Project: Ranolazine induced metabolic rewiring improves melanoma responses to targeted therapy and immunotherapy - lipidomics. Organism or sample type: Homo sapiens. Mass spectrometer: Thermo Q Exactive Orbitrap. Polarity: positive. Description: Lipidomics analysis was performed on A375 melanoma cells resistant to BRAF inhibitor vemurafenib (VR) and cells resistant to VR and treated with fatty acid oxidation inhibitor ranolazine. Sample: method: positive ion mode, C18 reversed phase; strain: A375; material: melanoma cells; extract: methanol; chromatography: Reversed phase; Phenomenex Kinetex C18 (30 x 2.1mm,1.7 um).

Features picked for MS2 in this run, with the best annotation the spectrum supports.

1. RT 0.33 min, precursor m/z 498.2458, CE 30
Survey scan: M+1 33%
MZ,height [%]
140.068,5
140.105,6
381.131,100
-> No annotation.

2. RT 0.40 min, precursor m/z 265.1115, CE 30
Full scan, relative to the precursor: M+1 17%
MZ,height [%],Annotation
81.046,3,
92.103,4,
122.072,100,C6H8N3+
144.048,23,C6H10NOS+
-> Ion formula C12H17N4OS+; adduct and structure open. Likely class: Diazines.

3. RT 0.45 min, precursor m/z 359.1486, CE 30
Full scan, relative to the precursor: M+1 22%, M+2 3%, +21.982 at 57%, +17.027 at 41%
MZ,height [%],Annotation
69.034,5,C4H5O+
81.034,4,
91.055,100,C7H7+
105.034,6,C7H5O+
-> Likely formula C20H22O6 ([M+H]+, ion C20H23O6+).
Structure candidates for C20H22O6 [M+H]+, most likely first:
  OCC(O)C1OC(c2ccccc2)OC2COC(c3ccccc3)OC21, p=30%
  OC1COC(c2ccccc2)OC2COC(c3ccccc3)OC2C1O, p=4%
  OCC1OC(c2ccccc2)OC2C(CO)OC(c3ccccc3)OC12, p=3%
  OCC1OC(c2ccccc2)OC1C1OC(c2ccccc2)OC1CO, p=3%
  OCC1OC(c2ccccc2)OC(C2COC(c3ccccc3)O2)C1O, p=3%
  not listed, p=57%

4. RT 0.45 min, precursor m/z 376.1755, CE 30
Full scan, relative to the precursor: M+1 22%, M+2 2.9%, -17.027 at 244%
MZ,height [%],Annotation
57.034,3,
69.034,36,C4H5O+
81.034,5,C5H5O+
83.050,6,C5H7O+
85.029,6,C4H5O2+
91.055,100,C7H7+
92.104,3,
105.034,9,C7H5O+
107.050,22,C7H7O+
111.044,9,C6H7O2+
129.055,20,C6H9O3+
147.065,38,C6H11O4+
-> Likely formula C20H22O6 ([M+NH4]+, ion C20H26NO6+).
Structure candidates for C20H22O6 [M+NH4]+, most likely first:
  OCC(O)C1OC(c2ccccc2)OC2COC(c3ccccc3)OC21, p=15%
  OCC1OC(c2ccccc2)OC2C(CO)OC(c3ccccc3)OC12, p=9%
  OCC1OC(c2ccccc2)OCC(O)C2OC(c3ccccc3)OC12, p=6%
  OC1COC(c2ccccc2)OCC2OC(c3ccccc3)OC2C1O, p=5%
  OC1COC(c2ccccc2)OC(C2COC(c3ccccc3)O2)C1O, p=5%
  not listed, p=60%

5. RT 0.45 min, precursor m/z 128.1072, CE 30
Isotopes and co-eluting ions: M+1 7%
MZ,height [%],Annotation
68.050,2,C4H6N+ (loss of C3H8O)
69.071,2,
79.055,2,
86.097,3,C5H12N+ (loss of C2H2O)
93.071,2,C7H9+ (loss of H2O + NH3)
95.074,4,
97.065,37,C6H9O+ (loss of CH5N)
110.097,53,C7H12N+ (loss of H2O)
128.107,100,C7H14NO+ precursor
-> Likely formula C7H13NO ([M+H]+, ion C7H14NO+).
Structure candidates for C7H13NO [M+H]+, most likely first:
  5-methyliminohexan-2-one, CN=C(C)CCC(C)=O, p=21%
  not listed, p=79%

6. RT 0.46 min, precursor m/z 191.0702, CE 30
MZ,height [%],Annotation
53.010,3,
89.901,3,
92.101,6,
92.106,4,
121.029,4,
149.024,100,C8H5O3+ (loss of C3H6)
-> Ion formula C11H11O3+; adduct and structure open.

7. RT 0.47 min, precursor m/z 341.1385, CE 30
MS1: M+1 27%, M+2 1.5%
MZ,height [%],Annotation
69.034,7,C4H5O+
91.055,100,C7H7+
105.034,4,
-> Ion formula C20H21O5+; adduct and structure open.

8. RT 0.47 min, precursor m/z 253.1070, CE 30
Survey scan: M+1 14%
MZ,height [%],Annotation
57.035,17,C3H5O+
61.029,19,
69.034,100,C4H5O+
71.050,6,C4H7O+
79.055,9,C6H7+
83.050,23,C5H7O+
85.029,23,C4H5O2+
91.040,16,
91.055,12,
105.034,8,C7H5O+
107.050,33,C7H7O+
111.045,17,C6H7O2+
129.055,16,C6H9O3+
147.066,20,
-> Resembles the [M+H-H2O]+ spectrum of 4,6-O-Benzylidene-D-glucopyranose (OC1OC2COC(c3ccccc3)OC2C(O)C1O, m/z 251.0914); the precursor differs by +H2. That gives C13H17O5+. The scaffold is a hypothesis.

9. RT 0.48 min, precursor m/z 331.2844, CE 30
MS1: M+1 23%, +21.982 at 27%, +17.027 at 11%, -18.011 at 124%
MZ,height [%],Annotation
57.071,80,C4H9+
71.086,100,C5H11+
90.110,41,
96.121,52,
174.149,54,
-> Ion formula C19H39O4+; adduct and structure open.

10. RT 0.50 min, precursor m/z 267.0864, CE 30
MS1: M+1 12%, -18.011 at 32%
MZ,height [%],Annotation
97.029,21,C5H5O2+
98.985,8,
99.045,9,C5H7O2+
105.034,100,C7H5O+
123.080,6,
127.039,8,C6H7O3+
-> Ion formula C13H15O6+; adduct and structure open.

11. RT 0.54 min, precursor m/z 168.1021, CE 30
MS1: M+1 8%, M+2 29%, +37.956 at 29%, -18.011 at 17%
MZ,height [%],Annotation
81.071,12,C6H9+ (loss of C3H5NO2)
92.104,21,
109.065,100,C7H9O+ (loss of C2H5NO)
123.081,38,C8H11O+ (loss of CH3NO)
126.091,77,C7H12NO+ (loss of C2H2O)
150.027,11,
151.076,15,C9H11O2+ (loss of NH3)
168.102,76,C9H14NO2+ precursor
-> Likely formula C9H13NO2 ([M+H]+, ion C9H14NO2+).
Structure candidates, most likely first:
  Azaspirodecanedione, O=C1CC2(CCCC2)CC(=O)N1 as [M+H]+, p=48%
  p-Tolyl acetate, CC(=O)Oc1ccc(C)cc1 as [M+NH4]+, p=12%
  o-Tolyl acetate, CC(=O)Oc1ccccc1C as [M+NH4]+, p=4%
  not listed, p=36%

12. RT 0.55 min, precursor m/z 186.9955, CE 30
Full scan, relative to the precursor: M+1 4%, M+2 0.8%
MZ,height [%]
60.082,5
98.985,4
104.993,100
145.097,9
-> Unassigned.

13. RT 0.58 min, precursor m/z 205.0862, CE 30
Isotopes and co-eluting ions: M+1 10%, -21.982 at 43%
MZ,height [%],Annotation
57.071,41,C4H9+
149.024,100,C8H5O3+ (loss of C4H8)
186.913,6,
-> Ion formula C12H13O3+; adduct and structure open.
Structure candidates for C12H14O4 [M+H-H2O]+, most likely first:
  Diethyl phthalate, CCOC(=O)c1ccccc1C(=O)OCC, p=30%
  Monobutyl phthalate, CCCCOC(=O)c1ccccc1C(=O)O, p=8%
  not listed, p=62%

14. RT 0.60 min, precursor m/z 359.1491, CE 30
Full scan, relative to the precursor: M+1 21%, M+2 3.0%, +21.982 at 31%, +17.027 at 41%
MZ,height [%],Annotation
69.034,5,C4H5O+
81.034,4,C5H5O+
91.055,100,C7H7+
105.034,5,C7H5O+
-> Likely formula C20H22O6 ([M+H]+, ion C20H23O6+).
Structure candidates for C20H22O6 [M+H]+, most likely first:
  OCC(O)C1OC(c2ccccc2)OC2COC(c3ccccc3)OC21, p=30%
  OC1COC(c2ccccc2)OC2COC(c3ccccc3)OC2C1O, p=4%
  OCC1OC(c2ccccc2)OC2C(CO)OC(c3ccccc3)OC12, p=3%
  OCC1OC(c2ccccc2)OC1C1OC(c2ccccc2)OC1CO, p=3%
  OCC1OC(c2ccccc2)OC(C2COC(c3ccccc3)O2)C1O, p=3%
  not listed, p=57%

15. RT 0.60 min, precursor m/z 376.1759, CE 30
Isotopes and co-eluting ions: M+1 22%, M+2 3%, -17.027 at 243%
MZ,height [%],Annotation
61.029,4,
69.034,40,C4H5O+
81.034,5,C5H5O+
83.050,8,C5H7O+
85.029,7,C4H5O2+
87.045,4,
91.055,100,C7H7+
105.034,9,C7H5O+
107.050,20,C7H7O+
111.045,12,C6H7O2+
129.055,15,C6H9O3+
147.065,41,C6H11O4+
191.108,4,
253.108,4,C13H17O5+
-> Likely formula C20H22O6 ([M+NH4]+, ion C20H26NO6+).
Structure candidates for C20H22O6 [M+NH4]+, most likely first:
  OCC(O)C1OC(c2ccccc2)OC2COC(c3ccccc3)OC21, p=15%
  OCC1OC(c2ccccc2)OC2C(CO)OC(c3ccccc3)OC12, p=9%
  OCC1OC(c2ccccc2)OCC(O)C2OC(c3ccccc3)OC12, p=6%
  OC1COC(c2ccccc2)OCC2OC(c3ccccc3)OC2C1O, p=5%
  OC1COC(c2ccccc2)OC(C2COC(c3ccccc3)O2)C1O, p=5%
  not listed, p=60%

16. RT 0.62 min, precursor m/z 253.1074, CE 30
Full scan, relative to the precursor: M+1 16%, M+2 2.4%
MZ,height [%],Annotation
57.034,28,C3H5O+
61.029,20,C2H5O2+
69.034,100,C4H5O+
71.050,21,C4H7O+
83.050,27,C5H7O+
85.029,26,C4H5O2+
91.040,20,C3H7O3+
91.055,31,C7H7+
92.103,22,
98.984,17,
99.045,18,C5H7O2+
107.049,31,C7H7O+
110.096,18,
161.900,17,
-> Likely formula C13H16O5 ([M+H]+, ion C13H17O5+).
Structure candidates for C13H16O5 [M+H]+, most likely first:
  OC1COC2COC(c3ccccc3)OC2C1O, p=34%
  OCC(O)C1OC(c2ccccc2)OC2COC21, p=5%
  not listed, p=61%

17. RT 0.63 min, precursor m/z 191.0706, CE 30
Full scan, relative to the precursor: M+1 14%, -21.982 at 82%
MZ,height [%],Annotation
79.934,3,
92.103,4,
149.024,100,C8H5O3+ (loss of C3H6)
150.026,3,
-> Ion formula C11H11O3+; adduct and structure open.
Structure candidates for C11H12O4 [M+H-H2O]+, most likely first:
  2-propoxycarbonylbenzoic acid, CCCOC(=O)c1ccccc1C(=O)O, p=19%
  not listed, p=81%

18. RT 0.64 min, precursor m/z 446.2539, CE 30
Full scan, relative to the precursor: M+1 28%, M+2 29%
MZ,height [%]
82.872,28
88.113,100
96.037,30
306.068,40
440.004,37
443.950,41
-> No confident match or formula.

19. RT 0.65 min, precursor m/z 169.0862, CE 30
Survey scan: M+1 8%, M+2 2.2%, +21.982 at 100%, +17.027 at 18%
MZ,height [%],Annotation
69.071,10,C5H9+
81.071,47,C6H9+ (loss of C3H4O3)
92.103,15,
109.065,100,C7H9O+ (loss of C2H4O2)
110.061,13,
111.044,9,C6H7O2+ (loss of C3H6O)
123.081,42,C8H11O+ (loss of CH2O2)
127.076,11,C7H11O2+ (loss of C2H2O)
151.076,9,C9H11O2+ (loss of H2O)
169.086,18,C9H13O3+ precursor
-> Ion formula C9H13O3+; adduct and structure open.

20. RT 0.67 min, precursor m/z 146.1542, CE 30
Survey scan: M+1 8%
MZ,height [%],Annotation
58.066,20,C3H8N+ (loss of C5H12O)
62.061,3,C2H8NO+ (loss of C6H12)
66.099,2,
72.081,3,C4H10N+ (loss of C4H10O)
77.012,2,
86.097,57,C5H12N+ (loss of C3H8O)
92.101,5,
100.113,34,C6H14N+ (loss of C2H6O)
104.108,48,C5H14NO+ (loss of C3H6)
104.993,4,
128.107,6,
128.143,14,C8H18N+ (loss of H2O)
146.154,100,C8H20NO+ precursor
-> Likely formula C8H19NO ([M+H]+, ion C8H20NO+). Likely class: Organonitrogen compounds.
Structure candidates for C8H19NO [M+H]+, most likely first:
  N-ethyl-N-propylpropan-1-amine oxide, CCC[N+]([O-])(CC)CCC, p=31%
  CCCC[N+](C)([O-])CCC (in silico), p=6%
  not listed, p=63%
